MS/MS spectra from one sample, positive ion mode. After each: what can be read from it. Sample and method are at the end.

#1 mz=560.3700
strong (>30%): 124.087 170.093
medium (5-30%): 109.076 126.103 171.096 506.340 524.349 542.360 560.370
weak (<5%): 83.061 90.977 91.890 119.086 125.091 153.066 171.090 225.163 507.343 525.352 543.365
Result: C31H50N3O6+; most likely C31H49N3O6 as [M+H]+. No structure assigned. Class: Steroids and steroid derivatives. Estimated probability 0.99. Elutes at 3.5 min.
Peak assignments: 560.370: C31H50N3O6+ (precursor); 542.360: C31H48N3O5+; 524.349: C31H46N3O4+; 506.340: C31H44N3O3+; 170.093: C7H12N3O2+; 153.066: C7H9N2O2+; 126.103: C6H12N3+; 124.087: C6H10N3+; 109.076: C6H9N2+
Possible structures for C31H49N3O6 [M+H]+ (probability): CC(CCC(=O)NC(Cc1cncn1C)C(=O)O)C1CCC2C3C(O)CC4CC(O)CCC4(C)C3CC(O)C12C (in silico) (11%); CC(CCC(=O)NC(Cc1cncn1C)C(=O)O)C1CCC2C3C(O)C(O)C4CC(O)CCC4(C)C3CCC12C (in silico) (7%); CC(CCC(=O)NC(Cc1cn(C)cn1)C(=O)O)C1CCC2C3C(O)CC4CC(O)CCC4(C)C3CC(O)C12C (in silico) (4%); not listed (78%)

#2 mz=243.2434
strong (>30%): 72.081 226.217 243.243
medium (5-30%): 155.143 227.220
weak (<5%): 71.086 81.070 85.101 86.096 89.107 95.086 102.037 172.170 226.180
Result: C14H31N2O+; most likely C14H30N2O as [M+H]+. No structure assigned. Estimated probability 0.99. Elutes at 3.6 min.
Peak assignments: 243.243: C14H31N2O+ (precursor); 226.217: C14H28NO+; 155.143: C10H19O+; 95.086: C7H11+; 72.081: C4H10N+; 71.086: C5H11+
Possible structures for C14H30N2O [M+H]+ (probability): N-(4-aminobutyl)decanamide, CCCCCCCCCC(=O)NCCCCN (in silico) (12%); not listed (88%)

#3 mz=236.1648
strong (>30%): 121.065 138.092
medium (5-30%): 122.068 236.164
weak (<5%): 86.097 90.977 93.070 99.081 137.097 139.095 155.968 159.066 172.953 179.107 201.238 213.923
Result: C14H22NO2+; most likely C14H21NO2 as [M+H]+. No structure assigned. Estimated probability 0.97. Elutes at 3.6 min.
Peak assignments: 236.164: C14H22NO2+ (precursor); 179.107: C11H15O2+; 138.092: C8H12NO+; 121.065: C8H9O+
Possible structures for C14H21NO2 [M+H]+ (probability): N-hexanoyltyramine, CCCCCC(=O)NCCc1ccc(O)cc1 (30%); not listed (70%)

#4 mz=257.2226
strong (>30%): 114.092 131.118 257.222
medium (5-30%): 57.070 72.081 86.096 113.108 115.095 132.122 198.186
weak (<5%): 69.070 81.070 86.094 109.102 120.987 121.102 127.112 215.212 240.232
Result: C14H29N2O2+; most likely C14H28N2O2 as [M+H]+. No structure assigned. Class: Carboxylic acids and derivatives. Estimated probability 0.98. Elutes at 3.7 min.
Peak assignments: 257.222: C14H29N2O2+ (precursor); 215.212: C12H27N2O+; 198.186: C12H24NO+; 131.118: C6H15N2O+; 114.092: C6H12NO+; 113.108: C6H13N2+; 86.096: C5H12N+; 72.081: C4H10N+; 57.070: C4H9+
Possible structures for C14H28N2O2 [M+H]+ (probability): CCCCCCCC(=O)NCCCCNC(C)=O (in silico) (22%); not listed (78%)

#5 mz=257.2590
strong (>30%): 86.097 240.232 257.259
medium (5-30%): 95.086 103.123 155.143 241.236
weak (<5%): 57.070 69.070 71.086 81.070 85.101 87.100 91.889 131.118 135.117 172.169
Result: Level 2: C15H32N2O | [M+H]+ | CCCCCCCCCC(=O)NCCCCCN Isomers are not excluded. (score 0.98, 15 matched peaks). Elutes at 3.7 min.
Peak assignments: 257.259: C15H33N2O+ (precursor); 240.232: C15H30NO+; 172.169: C10H22NO+ (*NC(=O)CCCCCCCCC); 155.143: C10H19O+ (*C(=O)CCCCCCCCC); 103.123: C5H15N2+ (*NCCCCCN); 95.086: C7H11+; 86.097: C5H12N+ (*CCCCCN); 85.101: C6H13+ (*CCCCCC); 81.070: C6H9+; 71.086: C5H11+ (*CCCCC); 69.070: C5H9+; 57.070: C4H9+ (*CCCC)

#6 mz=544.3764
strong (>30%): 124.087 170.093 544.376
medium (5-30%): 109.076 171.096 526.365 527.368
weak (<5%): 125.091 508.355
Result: C31H50N3O5+; most likely C31H49N3O5 as [M+H]+. No structure assigned. Class: Steroids and steroid derivatives. Estimated probability 0.99. Elutes at 3.8 min.
Peak assignments: 544.376: C31H50N3O5+ (precursor); 526.365: C31H48N3O4+; 508.355: C31H46N3O3+; 170.093: C7H12N3O2+; 124.087: C6H10N3+; 109.076: C6H9N2+
Possible structures for C31H49N3O5 [M+H]+ (probability): CC(CCC(=O)NC(Cc1cncn1C)C(=O)O)C1CCC2C3C(O)CC4CC(O)CCC4(C)C3CCC12C (in silico) (4%); CC(CCC(=O)NC(Cc1cncn1C)C(=O)O)C1CCC2C3CCC4CC(O)CCC4(C)C3CC(O)C12C (in silico) (4%); CC(CCC(=O)NC(Cc1cncn1C)C(=O)O)C1CCC2C3CC(O)C4CC(O)CCC4(C)C3CCC12C (in silico) (3%); CC(CCC(=O)NC(Cc1cn(C)cn1)C(=O)O)C1CCC2C3C(O)CC4CC(O)CCC4(C)C3CCC12C (in silico) (3%); not listed (86%)

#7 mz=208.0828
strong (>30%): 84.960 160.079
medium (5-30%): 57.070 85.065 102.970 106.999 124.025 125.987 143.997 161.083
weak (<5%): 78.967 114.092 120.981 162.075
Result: C8H18NOS2+; most likely C8H17NOS2 as [M+H]+. No structure assigned. Class: Fatty Acyls. Estimated probability 0.95. Elutes at 3.8 min.
Peak assignments: 160.079: C7H14NOS+; 124.025: C3H10NS2+; 106.999: C3H7S2+; 85.065: C5H9O+; 78.967: CH3S2+; 57.070: C4H9+

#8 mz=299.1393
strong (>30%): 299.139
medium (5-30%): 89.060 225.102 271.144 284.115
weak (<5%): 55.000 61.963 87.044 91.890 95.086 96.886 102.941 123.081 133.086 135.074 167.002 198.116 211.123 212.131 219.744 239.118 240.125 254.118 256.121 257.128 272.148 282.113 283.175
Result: C17H19N2O3+; most likely C17H18N2O3 as [M+H]+. No structure assigned. Estimated probability 0.88. Elutes at 3.8 min.
Peak assignments: 299.139: C17H19N2O3+ (precursor); 284.115: C16H16N2O3+•; 282.113: C17H16NO3+; 271.144: C16H19N2O2+; 257.128: C15H17N2O2+; 254.118: C16H16NO2+; 239.118: C15H15N2O+; 225.102: C14H13N2O+; 212.131: C14H16N2+•; 211.123: C14H15N2+; 198.116: C13H14N2+•; 123.081: C8H11O+; 95.086: C7H11+; 87.044: C4H7O2+

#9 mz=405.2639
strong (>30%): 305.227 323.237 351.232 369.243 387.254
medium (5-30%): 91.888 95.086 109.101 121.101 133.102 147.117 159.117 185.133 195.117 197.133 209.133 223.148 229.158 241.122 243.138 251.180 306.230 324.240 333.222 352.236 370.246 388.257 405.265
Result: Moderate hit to 3a-7,12-diketo-cholanic-acid, CC(CCC(=O)O)C1CCC2C3C(=O)CC4CC(O)CCC4(C)C3CC(=O)C12C; C24H36O5 as [M+H]+. The formula is firmer than the structure. Compound class: Lipids and lipid-like molecules > Steroids and steroid derivatives. Elutes at 3.8 min.
Peak assignments: 405.265: C24H37O5+ (precursor); 387.254: C24H35O4+; 369.243: C24H33O3+; 351.232: C24H31O2+; 333.222: C24H29O+; 323.237: C23H31O+; 305.227: C23H29+; 243.138: C16H19O2+; 229.158: C16H21O+; 209.133: C16H17+; 197.133: C15H17+; 195.117: C15H15+; 185.133: C14H17+; 159.117: C12H15+; 147.117: C11H15+

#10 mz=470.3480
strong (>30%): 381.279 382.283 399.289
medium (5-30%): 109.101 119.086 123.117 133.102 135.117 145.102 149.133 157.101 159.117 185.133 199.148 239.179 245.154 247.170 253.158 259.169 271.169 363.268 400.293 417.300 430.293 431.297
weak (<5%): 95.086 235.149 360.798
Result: C26H48NO6+; most likely C26H44O6 as [M+NH4]+. No structure assigned. Estimated probability 0.94. Elutes at 3.9 min.
Peak assignments: 417.300: C26H41O4+; 399.289: C26H39O3+; 381.279: C26H37O2+; 253.158: C18H21O+; 247.170: C16H23O2+; 245.154: C16H21O2+; 239.179: C18H23+; 235.149: C18H19+; 199.148: C15H19+; 185.133: C14H17+; 159.117: C12H15+; 157.101: C12H13+; 149.133: C11H17+; 145.102: C11H13+; 135.117: C10H15+; 133.102: C10H13+; 123.117: C9H15+; 119.086: C9H11+; 109.101: C8H13+; 95.086: C7H11+
Possible structures for C26H44O6 [M+NH4]+ (probability): CCC1C(O)C2C(CC(O)C3(C)C2CC(O)C3C(C)CCC(=O)O)C2(C)CCC(O)CC12 (11%); CCC1C(O)C2C(C(O)C(O)C3(C)C(C(C)CCC(=O)O)CCC23)C2(C)CCC(O)CC12 (in silico) (5%); CCC1C(O)C2C(CC(O)C3(C)C(CCC(CO)C(=O)O)CCC23)C2(C)CCC(O)CC12 (4%); not listed (80%)

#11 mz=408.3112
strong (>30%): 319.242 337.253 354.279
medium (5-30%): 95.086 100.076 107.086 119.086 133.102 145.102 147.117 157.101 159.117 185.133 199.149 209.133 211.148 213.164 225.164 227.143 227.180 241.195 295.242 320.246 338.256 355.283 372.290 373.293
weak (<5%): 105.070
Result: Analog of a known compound (CC(CCC(=O)OCCN)C1CCC2C3C(O)CC4CC(O)CCC4(C)C3CC(O)C12C); mass difference -44.0262, -C2H4O. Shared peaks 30, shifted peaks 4. Formula C24H41NO4, [M+H]+. The link is tentative. Elutes at 3.9 min.
Peak assignments: 372.290: C24H38NO2+; 354.279: C24H36NO+; 337.253: C24H33O+; 319.242: C24H31+; 295.242: C22H31+; 213.164: C16H21+; 211.148: C16H19+; 209.133: C16H17+; 199.149: C15H19+; 185.133: C14H17+; 159.117: C12H15+; 157.101: C12H13+; 147.117: C11H15+; 133.102: C10H13+; 119.086: C9H11+; 107.086: C8H11+; 105.070: C8H9+; 100.076: C5H10NO+; 95.086: C7H11+

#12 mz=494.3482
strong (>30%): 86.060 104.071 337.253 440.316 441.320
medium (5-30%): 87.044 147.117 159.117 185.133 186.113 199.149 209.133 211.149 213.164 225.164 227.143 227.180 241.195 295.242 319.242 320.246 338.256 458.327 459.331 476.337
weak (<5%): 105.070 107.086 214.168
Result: C28H48NO6+; most likely C28H47NO6 as [M+H]+. No structure assigned. Class: Steroids and steroid derivatives. Estimated probability 0.94. Elutes at 4.0 min.
Peak assignments: 476.337: C28H46NO5+; 458.327: C28H44NO4+; 440.316: C28H42NO3+; 241.195: C18H25+; 227.180: C17H23+; 227.143: C16H19O+; 225.164: C17H21+; 213.164: C16H21+; 211.149: C16H19+; 209.133: C16H17+; 199.149: C15H19+; 186.113: C9H16NO3+; 185.133: C14H17+; 159.117: C12H15+; 147.117: C11H15+; 107.086: C8H11+; 105.070: C8H9+; 104.071: C4H10NO2+; 87.044: C4H7O2+; 86.060: C4H8NO+

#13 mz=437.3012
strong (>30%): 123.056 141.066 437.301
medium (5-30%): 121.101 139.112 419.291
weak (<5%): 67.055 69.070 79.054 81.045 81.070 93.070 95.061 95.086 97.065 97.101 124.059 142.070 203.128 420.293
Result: C24H41N2O5+; most likely C24H40N2O5 as [M+H]+. No structure assigned. Estimated probability 0.77. Elutes at 4.0 min.
Peak assignments: 437.301: C24H41N2O5+ (precursor); 419.291: C24H39N2O4+; 141.066: C6H9N2O2+; 139.112: C9H15O+; 123.056: C6H7N2O+; 121.101: C9H13+; 95.086: C7H11+; 81.070: C6H9+; 81.045: C4H5N2+; 69.070: C5H9+

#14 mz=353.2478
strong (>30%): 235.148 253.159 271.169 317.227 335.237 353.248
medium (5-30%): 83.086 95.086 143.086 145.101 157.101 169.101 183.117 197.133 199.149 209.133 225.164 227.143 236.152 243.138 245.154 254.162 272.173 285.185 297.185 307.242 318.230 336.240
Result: The ion is C24H33O2+. Class: Steroids and steroid derivatives. Estimated probability 0.99. Elutes at 4.0 min.
Peak assignments: 353.248: C24H33O2+ (precursor); 335.237: C24H31O+; 317.227: C24H29+; 307.242: C23H31+; 297.185: C20H25O2+; 285.185: C19H25O2+; 271.169: C18H23O2+; 253.159: C18H21O+; 245.154: C16H21O2+; 243.138: C16H19O2+; 235.148: C18H19+; 227.143: C16H19O+; 225.164: C17H21+; 209.133: C16H17+; 199.149: C15H19+; 197.133: C15H17+; 183.117: C14H15+; 169.101: C13H13+; 157.101: C12H13+; 145.101: C11H13+; 143.086: C11H11+; 95.086: C7H11+; 83.086: C6H11+

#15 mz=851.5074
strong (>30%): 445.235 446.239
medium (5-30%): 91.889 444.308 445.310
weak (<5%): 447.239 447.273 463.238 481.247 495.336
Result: The ion is C48H76KO10+. This ion alone may not settle the call. Estimated probability 0.92. Elutes at 4.0 min.
Peak assignments: 445.310: C31H41O2+; 445.235: C24H38KO5+

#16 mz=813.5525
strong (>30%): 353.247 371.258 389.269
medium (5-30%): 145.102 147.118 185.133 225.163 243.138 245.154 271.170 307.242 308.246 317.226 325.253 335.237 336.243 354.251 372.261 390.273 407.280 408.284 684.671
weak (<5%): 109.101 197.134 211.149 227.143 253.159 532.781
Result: The ion is C48H77O10+. Class: Steroids and steroid derivatives. Estimated probability 1.00. Elutes at 4.0 min.
Peak assignments: 407.280: C24H39O5+; 389.269: C24H37O4+; 371.258: C24H35O3+; 353.247: C24H33O2+; 335.237: C24H31O+; 325.253: C23H33O+; 317.226: C24H29+; 307.242: C23H31+; 271.170: C18H23O2+; 253.159: C18H21O+; 245.154: C16H21O2+; 243.138: C16H19O2+; 227.143: C16H19O+; 211.149: C16H19+; 197.134: C15H17+; 185.133: C14H17+; 147.118: C11H15+; 145.102: C11H13+; 109.101: C8H13+

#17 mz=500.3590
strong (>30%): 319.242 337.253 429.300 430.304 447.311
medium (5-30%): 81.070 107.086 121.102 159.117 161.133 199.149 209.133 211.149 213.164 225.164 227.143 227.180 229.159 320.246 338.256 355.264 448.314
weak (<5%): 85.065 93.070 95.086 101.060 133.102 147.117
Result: C27H50NO7+; most likely C27H46O7 as [M+NH4]+. No structure assigned. Class: Steroids and steroid derivatives. Estimated probability 0.96. Elutes at 4.0 min.
Peak assignments: 447.311: C27H43O5+; 429.300: C27H41O4+; 355.264: C24H35O2+; 337.253: C24H33O+; 229.159: C16H21O+; 227.180: C17H23+; 227.143: C16H19O+; 225.164: C17H21+; 213.164: C16H21+; 211.149: C16H19+; 209.133: C16H17+; 199.149: C15H19+; 161.133: C12H17+; 159.117: C12H15+; 147.117: C11H15+; 133.102: C10H13+; 121.102: C9H13+; 107.086: C8H11+; 101.060: C5H9O2+; 95.086: C7H11+; 85.065: C5H9O+; 81.070: C6H9+
Possible structures for C27H46O7 [M+NH4]+ (probability): CC(CCC(=O)OCC(O)CO)C1CCC2C3C(O)CC4CC(O)CCC4(C)C3CC(O)C12C (in silico) (9%); CC(CCC(=O)OC(CO)CO)C1CCC2C3C(O)CC4CC(O)CCC4(C)C3CC(O)C12C (in silico) (3%); not listed (88%)

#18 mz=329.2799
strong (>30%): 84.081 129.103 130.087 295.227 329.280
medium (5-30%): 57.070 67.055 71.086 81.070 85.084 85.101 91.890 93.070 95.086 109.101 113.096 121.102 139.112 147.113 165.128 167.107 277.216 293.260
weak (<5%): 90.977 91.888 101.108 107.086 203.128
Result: C18H37N2O3+; most likely C18H36N2O3 as [M+H]+. No structure assigned. Class: Carboxylic acids and derivatives. Estimated probability 0.78. Elutes at 4.1 min.
Peak assignments: 329.280: C18H37N2O3+ (precursor); 293.260: C18H33N2O+; 167.107: C10H15O2+; 165.128: C11H17O+; 147.113: C6H15N2O2+; 139.112: C9H15O+; 130.087: C6H12NO2+; 129.103: C6H13N2O+; 121.102: C9H13+; 113.096: C7H13O+; 109.101: C8H13+; 107.086: C8H11+; 101.108: C5H13N2+; 95.086: C7H11+; 93.070: C7H9+; 85.101: C6H13+; 84.081: C5H10N+; 81.070: C6H9+; 71.086: C5H11+; 67.055: C5H7+; 57.070: C4H9+
Possible structures for C18H36N2O3 [M+H]+ (probability): Lys-C12:0, CCCCCCCCCCCC(=O)NC(CCCCN)C(=O)O (28%); Lauroyl Lysine, CCCCCCCCCCCC(=O)NCCCCC(N)C(=O)O (5%); not listed (67%)

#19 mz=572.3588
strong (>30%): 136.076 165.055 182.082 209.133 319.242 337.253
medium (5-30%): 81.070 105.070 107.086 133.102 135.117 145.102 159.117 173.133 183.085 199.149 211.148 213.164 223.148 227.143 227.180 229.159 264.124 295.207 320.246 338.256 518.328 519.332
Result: C33H50NO7+; most likely C33H49NO7 as [M+H]+. No structure assigned. Estimated probability 0.94. Elutes at 4.1 min.
Peak assignments: 518.328: C33H44NO4+; 337.253: C24H33O+; 319.242: C24H31+; 295.207: C21H27O+; 264.124: C14H18NO4+; 229.159: C16H21O+; 227.180: C17H23+; 227.143: C16H19O+; 223.148: C17H19+; 213.164: C16H21+; 211.148: C16H19+; 209.133: C16H17+; 199.149: C15H19+; 182.082: C9H12NO3+; 173.133: C13H17+; 165.055: C9H9O3+; 159.117: C12H15+; 145.102: C11H13+; 136.076: C8H10NO+; 135.117: C10H15+; 133.102: C10H13+; 107.086: C8H11+; 105.070: C8H9+; 81.070: C6H9+

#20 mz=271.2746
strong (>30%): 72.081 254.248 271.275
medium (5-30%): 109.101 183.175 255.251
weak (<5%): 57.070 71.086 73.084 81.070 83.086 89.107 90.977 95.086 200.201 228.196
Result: C16H35N2O+; most likely C16H34N2O as [M+H]+. No structure assigned. Class: Fatty Acyls. Estimated probability 0.99. Elutes at 4.1 min.
Peak assignments: 271.275: C16H35N2O+ (precursor); 254.248: C16H32NO+; 183.175: C12H23O+; 109.101: C8H13+; 95.086: C7H11+; 72.081: C4H10N+; 57.070: C4H9+
Possible structures for C16H34N2O [M+H]+ (probability): putrescine-C12:0, CCCCCCCCCCCC(=O)NCCCCN (30%); not listed (70%)

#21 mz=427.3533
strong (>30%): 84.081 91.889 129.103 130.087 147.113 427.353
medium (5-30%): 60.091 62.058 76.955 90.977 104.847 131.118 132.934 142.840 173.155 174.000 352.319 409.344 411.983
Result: C24H47N2O4+; most likely C24H46N2O4 as [M+H]+. No structure assigned. Class: Carboxylic acids and derivatives. Estimated probability 0.97. Elutes at 4.1 min.
Peak assignments: 427.353: C24H47N2O4+ (precursor); 409.344: C24H45N2O3+; 147.113: C6H15N2O2+; 131.118: C6H15N2O+; 130.087: C6H12NO2+; 129.103: C6H13N2O+; 84.081: C5H10N+
Possible structures for C24H46N2O4 [M+H]+ (probability): 6-(dodecanoylamino)-2-(hexanoylamino)hexanoic acid, CCCCCCCCCCCC(=O)NCCCCC(NC(=O)CCCCC)C(=O)O (30%); 2-acetamido-6-(hexadecanoylamino)hexanoic acid, CCCCCCCCCCCCCCCC(=O)NCCCCC(NC(C)=O)C(=O)O (7%); 6-acetamido-2-(hexadecanoylamino)hexanoic acid, CCCCCCCCCCCCCCCC(=O)NC(CCCCNC(C)=O)C(=O)O (7%); 2-[[(1S)-5-amino-1-carboxypentyl]amino]octadec-9-enoic acid, CCCCCCCCC=CCCCCCCC(NC(CCCCN)C(=O)O)C(=O)O (4%); not listed (52%)

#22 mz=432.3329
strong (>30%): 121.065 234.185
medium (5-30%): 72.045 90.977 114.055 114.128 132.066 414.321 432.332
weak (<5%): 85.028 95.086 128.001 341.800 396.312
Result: Best formula C23H45NO6 as [M+H]+; not identified further. Elutes at 4.1 min.
Peak assignments: 432.332: C23H46NO6+ (precursor); 414.321: C23H44NO5+; 234.185: C15H24NO+; 132.066: C5H10NO3+; 121.065: C8H9O+; 114.128: C7H16N+; 114.055: C5H8NO2+; 72.045: C3H6NO+

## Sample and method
Sample origin: Homo sapiens
Mass spectrometer: Q Exactive
Preparation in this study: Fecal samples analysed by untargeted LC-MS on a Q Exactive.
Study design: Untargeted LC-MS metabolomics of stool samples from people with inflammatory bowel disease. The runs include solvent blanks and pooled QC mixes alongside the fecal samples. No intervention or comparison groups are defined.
Clinical group: inflammatory bowel disease
Material: feces
Study: IBD Stool Samples Metabolomics
Tags: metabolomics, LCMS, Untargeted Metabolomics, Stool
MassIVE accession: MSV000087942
